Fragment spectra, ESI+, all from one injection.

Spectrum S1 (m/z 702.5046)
123.118 7 C9H15+
184.072 30
225.224 6
263.236 8 C18H31O+
299.259 5 C18H35O3+
306.275 5
337.271 7
561.488 100 C36H65O4+
562.489 38
563.493 9
Result: Ion formula C38H73NO8P+; adduct and structure open. Likely class: Glycerophospholipids. Confidence 1.00. tR 482 s.

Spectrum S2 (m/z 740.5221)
170.056 22 C4H13NO4P+
184.073 77
263.235 9 C18H31O+
306.280 18 C20H36NO+
337.274 9 C21H37O3+
575.504 100 C37H67O4+
576.510 28
597.487 14
599.504 94 C39H67O4+
600.507 40
Result: Ion formula C41H75NO8P+; adduct and structure open. Likely class: Glycerophospholipids. Confidence 1.00. tR 494 s.

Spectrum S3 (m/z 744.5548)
109.103 5
170.058 15 C4H13NO4P+
184.072 72
263.236 6 C18H31O+
575.506 100
576.506 38
577.510 9
600.507 26 C35H71NO4P+
601.510 8
742.533 7
Result: Ion formula C41H79NO8P+; adduct and structure open. Likely class: Glycerophospholipids. Confidence 0.97. tR 488 s.

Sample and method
Source given for the study: food metagenome
MS platform: maXis
Sample: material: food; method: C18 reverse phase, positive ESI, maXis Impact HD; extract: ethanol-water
Study: GFOP - Food - Plate1-26;28
Accession: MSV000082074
